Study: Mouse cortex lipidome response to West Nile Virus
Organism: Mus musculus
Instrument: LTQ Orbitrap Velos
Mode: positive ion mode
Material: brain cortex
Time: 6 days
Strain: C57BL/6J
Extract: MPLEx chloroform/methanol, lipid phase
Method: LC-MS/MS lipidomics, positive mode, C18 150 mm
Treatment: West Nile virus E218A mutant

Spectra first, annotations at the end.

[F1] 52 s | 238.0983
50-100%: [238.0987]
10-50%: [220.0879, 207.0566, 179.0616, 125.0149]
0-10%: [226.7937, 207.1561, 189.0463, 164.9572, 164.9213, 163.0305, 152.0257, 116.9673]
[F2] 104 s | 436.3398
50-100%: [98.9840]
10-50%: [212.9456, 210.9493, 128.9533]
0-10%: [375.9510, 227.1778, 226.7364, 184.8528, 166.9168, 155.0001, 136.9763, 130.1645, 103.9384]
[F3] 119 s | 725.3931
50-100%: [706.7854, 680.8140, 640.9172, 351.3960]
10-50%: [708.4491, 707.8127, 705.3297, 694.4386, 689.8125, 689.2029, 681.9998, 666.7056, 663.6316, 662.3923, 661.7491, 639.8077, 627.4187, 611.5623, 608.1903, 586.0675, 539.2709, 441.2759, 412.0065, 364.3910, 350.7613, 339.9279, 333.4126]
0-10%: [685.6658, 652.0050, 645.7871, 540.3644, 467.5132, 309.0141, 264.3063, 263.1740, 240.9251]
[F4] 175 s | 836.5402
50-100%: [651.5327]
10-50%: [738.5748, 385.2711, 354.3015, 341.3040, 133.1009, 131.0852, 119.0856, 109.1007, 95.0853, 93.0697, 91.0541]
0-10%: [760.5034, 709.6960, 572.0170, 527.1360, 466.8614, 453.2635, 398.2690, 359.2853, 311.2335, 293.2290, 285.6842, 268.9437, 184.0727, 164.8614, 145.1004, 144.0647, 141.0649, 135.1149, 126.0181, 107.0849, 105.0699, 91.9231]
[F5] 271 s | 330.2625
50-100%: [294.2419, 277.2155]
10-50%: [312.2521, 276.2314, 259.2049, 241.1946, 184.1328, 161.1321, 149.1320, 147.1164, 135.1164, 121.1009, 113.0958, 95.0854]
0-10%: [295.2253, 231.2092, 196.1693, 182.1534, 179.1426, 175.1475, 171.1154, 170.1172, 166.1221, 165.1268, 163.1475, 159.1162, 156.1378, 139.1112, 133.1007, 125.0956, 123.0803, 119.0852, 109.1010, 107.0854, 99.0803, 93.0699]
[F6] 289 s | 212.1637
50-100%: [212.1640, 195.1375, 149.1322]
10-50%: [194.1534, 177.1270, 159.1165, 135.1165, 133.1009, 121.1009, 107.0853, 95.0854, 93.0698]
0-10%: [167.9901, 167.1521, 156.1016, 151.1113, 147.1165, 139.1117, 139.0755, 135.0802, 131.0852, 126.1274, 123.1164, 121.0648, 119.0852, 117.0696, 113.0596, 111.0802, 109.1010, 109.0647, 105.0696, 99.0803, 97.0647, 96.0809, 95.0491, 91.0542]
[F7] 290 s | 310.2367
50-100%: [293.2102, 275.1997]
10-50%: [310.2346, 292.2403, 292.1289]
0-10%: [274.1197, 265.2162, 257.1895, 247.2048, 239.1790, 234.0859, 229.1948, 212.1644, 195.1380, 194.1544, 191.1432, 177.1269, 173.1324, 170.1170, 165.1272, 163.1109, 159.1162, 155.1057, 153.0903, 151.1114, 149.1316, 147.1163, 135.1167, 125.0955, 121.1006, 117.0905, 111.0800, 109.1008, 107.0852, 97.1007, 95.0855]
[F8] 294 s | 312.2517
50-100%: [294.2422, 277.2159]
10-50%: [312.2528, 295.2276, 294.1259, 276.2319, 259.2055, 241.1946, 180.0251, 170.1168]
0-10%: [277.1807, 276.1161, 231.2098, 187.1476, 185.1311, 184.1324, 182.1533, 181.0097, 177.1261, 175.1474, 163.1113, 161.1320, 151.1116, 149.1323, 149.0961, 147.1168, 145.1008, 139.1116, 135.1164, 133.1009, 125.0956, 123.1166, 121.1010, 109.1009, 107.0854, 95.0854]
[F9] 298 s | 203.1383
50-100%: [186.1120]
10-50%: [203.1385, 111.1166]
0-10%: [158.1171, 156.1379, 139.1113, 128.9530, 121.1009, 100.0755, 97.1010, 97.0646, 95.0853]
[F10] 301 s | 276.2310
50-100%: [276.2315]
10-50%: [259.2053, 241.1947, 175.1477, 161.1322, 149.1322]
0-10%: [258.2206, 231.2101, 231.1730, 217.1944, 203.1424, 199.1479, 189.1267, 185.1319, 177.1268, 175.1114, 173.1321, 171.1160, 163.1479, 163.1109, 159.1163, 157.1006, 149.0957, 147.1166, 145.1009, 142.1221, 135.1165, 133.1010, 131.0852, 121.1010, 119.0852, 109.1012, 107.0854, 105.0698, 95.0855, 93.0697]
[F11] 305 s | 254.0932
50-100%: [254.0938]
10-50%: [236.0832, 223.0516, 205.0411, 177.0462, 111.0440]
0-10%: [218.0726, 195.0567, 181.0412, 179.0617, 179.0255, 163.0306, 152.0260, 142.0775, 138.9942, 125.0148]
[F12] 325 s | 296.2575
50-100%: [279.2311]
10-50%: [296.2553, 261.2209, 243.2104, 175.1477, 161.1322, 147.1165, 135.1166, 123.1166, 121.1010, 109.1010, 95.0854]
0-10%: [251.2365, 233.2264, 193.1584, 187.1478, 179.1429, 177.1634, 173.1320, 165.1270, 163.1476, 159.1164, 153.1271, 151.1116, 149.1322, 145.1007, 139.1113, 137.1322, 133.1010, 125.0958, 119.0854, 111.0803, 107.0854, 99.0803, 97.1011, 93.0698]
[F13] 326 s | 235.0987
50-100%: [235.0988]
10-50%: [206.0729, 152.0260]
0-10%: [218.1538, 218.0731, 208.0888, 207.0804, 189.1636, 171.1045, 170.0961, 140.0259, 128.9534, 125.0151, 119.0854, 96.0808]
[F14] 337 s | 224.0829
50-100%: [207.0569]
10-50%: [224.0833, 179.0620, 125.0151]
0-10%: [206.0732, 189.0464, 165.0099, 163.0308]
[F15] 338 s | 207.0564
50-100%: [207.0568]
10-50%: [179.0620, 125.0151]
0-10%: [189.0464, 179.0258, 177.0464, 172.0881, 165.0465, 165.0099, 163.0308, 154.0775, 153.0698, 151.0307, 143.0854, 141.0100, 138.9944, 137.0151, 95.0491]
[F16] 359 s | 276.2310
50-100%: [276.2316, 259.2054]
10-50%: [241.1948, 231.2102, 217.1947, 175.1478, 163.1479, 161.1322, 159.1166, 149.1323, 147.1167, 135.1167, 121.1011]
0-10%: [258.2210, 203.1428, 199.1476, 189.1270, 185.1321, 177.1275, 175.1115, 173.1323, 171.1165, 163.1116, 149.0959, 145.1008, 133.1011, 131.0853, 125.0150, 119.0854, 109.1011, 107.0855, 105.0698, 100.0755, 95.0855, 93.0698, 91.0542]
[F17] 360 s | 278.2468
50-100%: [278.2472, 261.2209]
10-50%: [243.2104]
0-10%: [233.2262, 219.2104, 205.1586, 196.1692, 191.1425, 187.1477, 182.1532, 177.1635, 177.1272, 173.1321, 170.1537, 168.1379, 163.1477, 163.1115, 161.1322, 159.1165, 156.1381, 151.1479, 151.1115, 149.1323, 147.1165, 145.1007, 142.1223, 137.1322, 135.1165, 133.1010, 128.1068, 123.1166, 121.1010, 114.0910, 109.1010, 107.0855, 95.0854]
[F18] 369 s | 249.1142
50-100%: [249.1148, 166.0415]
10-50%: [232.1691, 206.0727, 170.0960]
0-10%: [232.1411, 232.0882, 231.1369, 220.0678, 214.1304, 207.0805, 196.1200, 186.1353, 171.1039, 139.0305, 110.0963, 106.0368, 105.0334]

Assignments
F1 (238.0983): [M+H]+, C13H16ClNO, CNC1(c2ccccc2Cl)CCCCC1=O, Ketamine [level 2].
Assigned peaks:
238.0987: precursor
220.0879: C13H15ClN+ loss of H2O
207.0566: C12H12ClO+ loss of CH5N
189.0463: C12H10Cl+ loss of CH7NO
179.0616: C11H12Cl+ loss of C2H5NO
163.0305: C10H8Cl+ loss of C3H9NO
152.0257: C8H7ClN+ loss of C5H10O
125.0149: C7H6Cl+ chlorobenzyl
F2 (436.3398): No confident match or formula.
F3 (725.3931): No annotation.
F4 (836.5402): phosphatidylserine; PS 40:6; C46H78NO10P; [M+H]+.
Assigned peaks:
453.2635: C28H37O5+
398.2690: C25H36NO3+
385.2711: C18H42O6P+
341.3040: C21H41O3+
311.2335: C15H36O4P+
145.1004: C11H13+
144.0647: C6H10NO3+
133.1009: C10H13+
131.0852: C10H11+
126.0181: C5H4NO3+
119.0856: C9H11+
109.1007: C8H13+
107.0849: C8H11+
105.0699: C8H9+
95.0853: C7H11+
93.0697: C7H9+
91.0541: C7H7+
F5 (330.2625): The ion is C18H36NO4+.
Assigned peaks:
312.2521: C18H34NO3+ loss of H2O
295.2253: C18H31O3+ loss of H2O + NH3
294.2419: C18H32NO2+ loss of 2 H2O
277.2155: C18H29O2+ loss of 2 H2O + NH3
276.2314: C18H30NO+ loss of 3 H2O
259.2049: C18H27O+ loss of H9NO3
241.1946: C18H25+ loss of H11NO4
196.1693: C12H22NO+ loss of C6H14O3
184.1328: C10H18NO2+ loss of C8H18O2
182.1534: C11H20NO+ loss of C7H16O3
179.1426: C12H19O+ loss of C6H17NO3
175.1475: C13H19+ loss of C5H17NO4
170.1172: C9H16NO2+ loss of C9H20O2
166.1221: C10H16NO+ loss of C8H20O3
165.1268: C11H17O+ loss of C7H19NO3
163.1475: C12H19+ loss of C6H17NO4
161.1321: C12H17+ loss of C6H19NO4
159.1162: C12H15+ loss of C6H21NO4
156.1378: C9H18NO+ loss of C9H18O3
149.1320: C11H17+ loss of C7H19NO4
147.1164: C11H15+ loss of C7H21NO4
139.1112: C9H15O+ loss of C9H21NO3
135.1164: C10H15+ loss of C8H21NO4
133.1007: C10H13+ loss of C8H23NO4
125.0956: C8H13O+
123.0803: C8H11O+
121.1009: C9H13+
113.0958: C7H13O+
109.1010: C8H13+
107.0854: C8H11+
95.0854: C7H11+
93.0699: C7H9+
F6 (212.1637): The ion is C12H22NO2+.
Assigned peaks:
212.1640: precursor
195.1375: C12H19O2+ loss of NH3
194.1534: C12H20NO+ loss of H2O
177.1270: C12H17O+ loss of H2O + NH3
159.1165: C12H15+ loss of 2 H2O + NH3
149.1322: C11H17+ loss of CH5NO2
135.1165: C10H15+ loss of C2H7NO2
133.1009: C10H13+ loss of C2H9NO2
131.0852: C10H11+ loss of C2H11NO2
121.1009: C9H13+ loss of C3H9NO2
117.0696: C9H9+ loss of C3H13NO2
111.0802: C7H11O+ loss of C5H11NO
107.0853: C8H11+ loss of C4H11NO2
99.0803: C6H11O+ loss of C6H11NO
97.0647: C6H9O+ loss of C6H13NO
95.0854: C7H11+ loss of C5H11NO2
93.0698: C7H9+ loss of C5H13NO2
91.0542: C7H7+ loss of C5H15NO2
F7 (310.2367): The ion is C18H32NO3+.
Assigned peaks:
310.2346: precursor
293.2102: C18H29O3+ loss of NH3
275.1997: C18H27O2+ loss of H2O + NH3
265.2162: C17H29O2+ loss of CH3NO
257.1895: C18H25O+ loss of 2 H2O + NH3
247.2048: C17H27O+ loss of CH5NO2
229.1948: C17H25+ loss of CH7NO3
170.1170: C9H16NO2+ loss of C9H16O
F8 (312.2517): The ion is C18H34NO3+.
Assigned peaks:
312.2528: precursor
294.2422: C18H32NO2+ loss of H2O
277.2159: C18H29O2+ loss of H2O + NH3
276.2319: C18H30NO+ loss of 2 H2O
259.2055: C18H27O+ loss of 2 H2O + NH3
241.1946: C18H25+ loss of H9NO3
170.1168: C9H16NO2+ loss of C9H18O
161.1320: C12H17+ loss of C6H17NO3
149.1323: C11H17+ loss of C7H17NO3
135.1164: C10H15+ loss of C8H19NO3
125.0956: C8H13O+ loss of C10H21NO2
123.1166: C9H15+ loss of C9H19NO3
121.1010: C9H13+ loss of C9H21NO3
109.1009: C8H13+
107.0854: C8H11+
95.0854: C7H11+
F9 (203.1383): Tentative composition C9H19N2O3+.
Assigned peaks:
203.1385: precursor
186.1120: C9H16NO3+ loss of NH3
111.1166: C8H15+ loss of CH4N2O3
F10 (276.2310): The ion is C18H30NO+.
Assigned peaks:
276.2315: precursor
259.2053: C18H27O+ loss of NH3
241.1947: C18H25+ loss of H2O + NH3
231.2101: C17H27+ loss of CH3NO
217.1944: C16H25+ loss of C2H5NO
177.1268: C12H17O+ loss of C6H13N
175.1477: C13H19+ loss of C5H11NO
173.1321: C13H17+ loss of C5H13NO
163.1479: C12H19+ loss of C6H11NO
161.1322: C12H17+ loss of C6H13NO
159.1163: C12H15+ loss of C6H15NO
149.1322: C11H17+ loss of C7H13NO
147.1166: C11H15+ loss of C7H15NO
145.1009: C11H13+ loss of C7H17NO
135.1165: C10H15+ loss of C8H15NO
133.1010: C10H13+ loss of C8H17NO
121.1010: C9H13+ loss of C9H17NO
119.0852: C9H11+ loss of C9H19NO
107.0854: C8H11+ loss of C10H19NO
105.0698: C8H9+ loss of C10H21NO
F11 (254.0932): Likely formula C13H16ClNO2 ([M+H]+, ion C13H17ClNO2+).
Assigned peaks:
254.0938: precursor
236.0832: C13H15ClNO+ loss of H2O
223.0516: C12H12ClO2+ loss of CH5N
218.0726: C13H13ClN+ loss of 2 H2O
205.0411: C12H10ClO+ loss of CH7NO
195.0567: C11H12ClO+ loss of C2H5NO
181.0412: C10H10ClO+ loss of C3H7NO
179.0255: C10H8ClO+ loss of C3H9NO
177.0462: C11H10Cl+ loss of C2H7NO2
163.0306: C10H8Cl+ loss of C3H9NO2
111.0440: C6H7O2+ loss of C7H10ClN
Structure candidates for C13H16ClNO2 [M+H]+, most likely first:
0.24 Cyclohexanone, 2-(2-chlorophenyl)-6-hydroxy-2-(methylamino), CNC1(c2ccccc2Cl)CCCC(O)C1=O
0.17 4-Hydroxyketamine, CNC1(c2ccccc2Cl)CC(O)CCC1=O
0.13 CNC1(c2ccccc2Cl)CCC(O)CC1=O
0.46 something else
F12 (296.2575): The ion is C18H34NO2+. Class: Fatty Acyls.
Assigned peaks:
296.2553: precursor
279.2311: C18H31O2+ loss of NH3
261.2209: C18H29O+ loss of H2O + NH3
251.2365: C17H31O+ loss of CH3NO
243.2104: C18H27+ loss of 2 H2O + NH3
233.2264: C17H29+ loss of CH5NO2
193.1584: C13H21O+ loss of C5H13NO
179.1429: C12H19O+ loss of C6H15NO
177.1634: C13H21+ loss of C5H13NO2
163.1476: C12H19+ loss of C6H15NO2
161.1322: C12H17+ loss of C6H17NO2
159.1164: C12H15+ loss of C6H19NO2
153.1271: C10H17O+ loss of C8H17NO
151.1116: C10H15O+ loss of C8H19NO
149.1322: C11H17+ loss of C7H17NO2
147.1165: C11H15+ loss of C7H19NO2
145.1007: C11H13+ loss of C7H21NO2
139.1113: C9H15O+ loss of C9H19NO
137.1322: C10H17+ loss of C8H17NO2
135.1166: C10H15+ loss of C8H19NO2
133.1010: C10H13+ loss of C8H21NO2
125.0958: C8H13O+ loss of C10H21NO
123.1166: C9H15+ loss of C9H19NO2
121.1010: C9H13+ loss of C9H21NO2
119.0854: C9H11+ loss of C9H23NO2
109.1010: C8H13+ loss of C10H21NO2
107.0854: C8H11+ loss of C10H23NO2
95.0854: C7H11+
93.0698: C7H9+
F13 (235.0987): Best formula C13H15ClN2 as [M+H]+; not identified further.
Assigned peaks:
235.0988: precursor
208.0888: C12H15ClN+ loss of HCN
207.0804: C12H14ClN+•
206.0729: C12H13ClN+ loss of CH3N
170.0961: C12H12N+ loss of CH4ClN
152.0260: C8H7ClN+ loss of C5H9N
140.0259: C7H7ClN+ loss of C6H9N
125.0151: C7H6Cl+ loss of C6H10N2
96.0808: C6H10N+ loss of C7H6ClN
F14 (224.0829): C12H14ClNO, [M+H]+: Norketamine or an isomer (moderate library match). NC1(c2ccccc2Cl)CCCCC1=O.
Assigned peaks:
224.0833: precursor
207.0569: C12H12ClO+ loss of NH3
206.0732: C12H13ClN+ loss of H2O
189.0464: C12H10Cl+ loss of H2O + NH3
179.0620: C11H12Cl+ loss of CH3NO
165.0099: C9H6ClO+ loss of C3H9N
163.0308: C10H8Cl+ loss of C2H7NO
125.0151: C7H6Cl+ loss of C5H9NO
F15 (207.0564): The ion is C12H12ClO+.
Assigned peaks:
207.0568: precursor
189.0464: C12H10Cl+ loss of H2O
179.0620: C11H12Cl+ loss of CO
165.0465: C10H10Cl+ loss of C2H2O
165.0099: C9H6ClO+ loss of C3H6
163.0308: C10H8Cl+ loss of C2H4O
151.0307: C9H8Cl+ loss of C3H4O
141.0100: C7H6ClO+ loss of C5H6
138.9944: C7H4ClO+ loss of C5H8
125.0151: C7H6Cl+ loss of C5H6O
95.0491: C6H7O+ loss of C6H5Cl
Structure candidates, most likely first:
0.22 2-(2-chlorophenyl)-2-hydroxycyclohexan-1-one, O=C1CCCCC1(O)c1ccccc1Cl as [M+H-H2O]+
0.04 2-(4-chlorophenyl)cyclohex-2-en-1-one, O=C1CCCC=C1c1ccc(Cl)cc1 as [M+H]+
0.04 2-[(2-chlorophenyl)methylidene]cyclopentan-1-one, O=C1CCCC1=Cc1ccccc1Cl as [M+H]+
0.70 something else
F16 (276.2310): The ion is C18H30NO+.
Assigned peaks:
276.2316: precursor
259.2054: C18H27O+ loss of NH3
241.1948: C18H25+ loss of H2O + NH3
231.2102: C17H27+ loss of CH3NO
217.1947: C16H25+ loss of C2H5NO
199.1476: C15H19+ loss of C3H11NO
189.1270: C13H17O+ loss of C5H13N
177.1275: C12H17O+ loss of C6H13N
175.1478: C13H19+ loss of C5H11NO
173.1323: C13H17+ loss of C5H13NO
163.1479: C12H19+ loss of C6H11NO
161.1322: C12H17+ loss of C6H13NO
159.1166: C12H15+ loss of C6H15NO
149.1323: C11H17+ loss of C7H13NO
147.1167: C11H15+ loss of C7H15NO
145.1008: C11H13+ loss of C7H17NO
135.1167: C10H15+ loss of C8H15NO
133.1011: C10H13+ loss of C8H17NO
131.0853: C10H11+ loss of C8H19NO
121.1011: C9H13+ loss of C9H17NO
119.0854: C9H11+ loss of C9H19NO
107.0855: C8H11+ loss of C10H19NO
105.0698: C8H9+ loss of C10H21NO
95.0855: C7H11+ loss of C11H19NO
93.0698: C7H9+ loss of C11H21NO
F17 (278.2468): The ion is C18H32NO+.
Assigned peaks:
278.2472: precursor
261.2209: C18H29O+ loss of NH3
243.2104: C18H27+ loss of H2O + NH3
233.2262: C17H29+ loss of CH3NO
177.1635: C13H21+ loss of C5H11NO
163.1477: C12H19+ loss of C6H13NO
161.1322: C12H17+ loss of C6H15NO
156.1381: C9H18NO+ loss of C9H14
151.1479: C11H19+ loss of C7H13NO
149.1323: C11H17+ loss of C7H15NO
147.1165: C11H15+ loss of C7H17NO
142.1223: C8H16NO+ loss of C10H16
137.1322: C10H17+ loss of C8H15NO
135.1165: C10H15+ loss of C8H17NO
128.1068: C7H14NO+ loss of C11H18
123.1166: C9H15+ loss of C9H17NO
121.1010: C9H13+ loss of C9H19NO
109.1010: C8H13+ loss of C10H19NO
95.0854: C7H11+ loss of C11H21NO
F18 (249.1142): The ion is C14H18ClN2+.
Assigned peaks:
249.1148: precursor
232.0882: C14H15ClN+ loss of NH3
206.0727: C12H13ClN+ loss of C2H5N
170.0960: C12H12N+ loss of C2H6ClN
166.0415: C9H9ClN+ loss of C5H9N
110.0963: C7H12N+ loss of C7H6ClN
